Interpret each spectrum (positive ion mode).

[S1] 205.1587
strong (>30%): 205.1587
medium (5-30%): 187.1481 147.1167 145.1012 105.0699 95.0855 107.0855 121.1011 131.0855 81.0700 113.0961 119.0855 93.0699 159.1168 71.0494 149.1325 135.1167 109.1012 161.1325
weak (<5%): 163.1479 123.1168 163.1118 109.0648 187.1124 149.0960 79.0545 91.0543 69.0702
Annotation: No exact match. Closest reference: 5-hydroxyculmorin, CC1(C)C(O)CCC2(C)C3C(O)CC2(C)C(O)C31 ([M+H-2H2O]+ 219.1743), shifted by -14.0157 (-CH2). 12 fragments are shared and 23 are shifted. Ion formula C14H21O+. The formula is firmer than the structure. Retention 4.7 min.

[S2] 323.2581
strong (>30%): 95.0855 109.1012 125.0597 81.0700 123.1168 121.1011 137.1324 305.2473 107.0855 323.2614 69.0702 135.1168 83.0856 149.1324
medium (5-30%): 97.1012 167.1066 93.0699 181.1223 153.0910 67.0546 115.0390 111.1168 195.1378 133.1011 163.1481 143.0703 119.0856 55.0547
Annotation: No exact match. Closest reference: FA 18:1 ([M+H-H2O]+ 265.2526), shifted by +58.0055 (+C2H2O2). 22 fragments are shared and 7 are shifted. Ion formula C20H35O3+. The scaffold is a hypothesis. Retention 4.6 min.

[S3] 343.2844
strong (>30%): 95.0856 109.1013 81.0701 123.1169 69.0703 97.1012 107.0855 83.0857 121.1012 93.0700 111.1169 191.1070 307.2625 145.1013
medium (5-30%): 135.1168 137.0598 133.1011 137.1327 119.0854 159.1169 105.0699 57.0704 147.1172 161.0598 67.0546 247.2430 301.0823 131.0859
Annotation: Likely formula C20H38O4 ([M+H]+, ion C20H39O4+). (p = 0.72). Retention 4.7 min.

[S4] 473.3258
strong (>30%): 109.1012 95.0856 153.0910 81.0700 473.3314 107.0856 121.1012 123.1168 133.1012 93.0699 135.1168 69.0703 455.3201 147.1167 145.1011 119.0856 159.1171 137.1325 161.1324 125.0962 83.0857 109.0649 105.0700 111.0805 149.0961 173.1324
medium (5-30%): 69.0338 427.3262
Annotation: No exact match. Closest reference: alisol A 24-acetate, CC(=O)OC(C(O)CC(C)C1=C2CC(O)C3C4(C)CCC(=O)C(C)(C)C4CCC3(C)C2(C)CC1)C(C)(C)O ([M+H-H2O]+ 515.3731), shifted by -42.0470 (-C3H6). 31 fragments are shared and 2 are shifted. Ion formula C29H45O5+. The formula is firmer than the structure. Retention 4.7 min.

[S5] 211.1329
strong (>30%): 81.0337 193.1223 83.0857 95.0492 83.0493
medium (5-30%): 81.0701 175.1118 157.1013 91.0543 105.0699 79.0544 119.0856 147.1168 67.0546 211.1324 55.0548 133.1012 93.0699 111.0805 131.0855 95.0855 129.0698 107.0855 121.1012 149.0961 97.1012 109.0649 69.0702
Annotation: Ion formula C12H19O3+; adduct and structure open. (p = 1.00). Retention 4.7 min.

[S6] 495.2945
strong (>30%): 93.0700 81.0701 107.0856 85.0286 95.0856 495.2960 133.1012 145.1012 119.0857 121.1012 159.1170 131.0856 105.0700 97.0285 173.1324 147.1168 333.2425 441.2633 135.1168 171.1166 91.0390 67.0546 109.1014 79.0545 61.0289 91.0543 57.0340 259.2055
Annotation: Ion formula C27H43O8+; adduct and structure open. (p = 0.98). Retention 4.6 min.

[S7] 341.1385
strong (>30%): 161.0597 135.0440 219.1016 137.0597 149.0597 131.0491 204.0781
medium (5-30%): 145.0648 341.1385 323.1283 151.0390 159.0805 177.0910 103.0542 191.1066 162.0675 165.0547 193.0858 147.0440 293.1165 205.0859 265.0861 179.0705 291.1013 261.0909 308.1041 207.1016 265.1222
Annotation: Ion formula C20H21O5+; adduct and structure open. (p = 1.00). Retention 4.7 min.

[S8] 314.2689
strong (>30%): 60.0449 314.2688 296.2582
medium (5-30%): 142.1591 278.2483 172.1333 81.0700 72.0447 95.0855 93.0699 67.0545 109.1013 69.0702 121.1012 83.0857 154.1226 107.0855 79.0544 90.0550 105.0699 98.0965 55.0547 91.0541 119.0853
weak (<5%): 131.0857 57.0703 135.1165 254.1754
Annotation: Ion formula C18H36NO3+; adduct and structure open. (p = 1.00). Retention 4.7 min.

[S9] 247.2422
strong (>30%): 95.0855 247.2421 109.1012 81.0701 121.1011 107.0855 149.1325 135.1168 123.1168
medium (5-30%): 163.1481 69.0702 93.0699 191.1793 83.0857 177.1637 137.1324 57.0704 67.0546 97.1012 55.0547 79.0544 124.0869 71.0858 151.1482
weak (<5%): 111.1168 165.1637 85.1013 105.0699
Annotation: Ion formula C18H31+; adduct and structure open. (p = 1.00). Retention 4.6 min.

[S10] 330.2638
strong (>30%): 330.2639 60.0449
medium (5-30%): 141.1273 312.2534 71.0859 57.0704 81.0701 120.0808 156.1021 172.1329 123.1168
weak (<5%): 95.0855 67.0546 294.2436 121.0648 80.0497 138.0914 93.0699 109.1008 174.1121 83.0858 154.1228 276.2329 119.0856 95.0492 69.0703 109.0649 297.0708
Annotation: Likely formula C18H35NO4 ([M+H]+, ion C18H36NO4+). (p = 0.95). Retention 4.6 min.

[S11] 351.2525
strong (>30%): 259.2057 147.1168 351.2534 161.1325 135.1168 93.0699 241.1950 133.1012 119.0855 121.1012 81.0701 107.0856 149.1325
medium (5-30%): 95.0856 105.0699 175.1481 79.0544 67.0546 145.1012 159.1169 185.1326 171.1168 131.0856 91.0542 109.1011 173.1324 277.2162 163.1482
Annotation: Ion formula C21H35O4+; adduct and structure open. (p = 1.00). Retention 4.6 min.

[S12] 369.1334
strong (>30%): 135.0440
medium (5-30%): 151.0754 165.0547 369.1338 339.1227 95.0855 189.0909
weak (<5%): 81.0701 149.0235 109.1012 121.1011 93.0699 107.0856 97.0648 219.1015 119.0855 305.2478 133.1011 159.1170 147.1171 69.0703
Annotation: Ion formula C21H21O6+; adduct and structure open. (p = 1.00). Retention 4.7 min.

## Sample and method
Source given for the study: environmental samples
Instrument: Q Exactive
Study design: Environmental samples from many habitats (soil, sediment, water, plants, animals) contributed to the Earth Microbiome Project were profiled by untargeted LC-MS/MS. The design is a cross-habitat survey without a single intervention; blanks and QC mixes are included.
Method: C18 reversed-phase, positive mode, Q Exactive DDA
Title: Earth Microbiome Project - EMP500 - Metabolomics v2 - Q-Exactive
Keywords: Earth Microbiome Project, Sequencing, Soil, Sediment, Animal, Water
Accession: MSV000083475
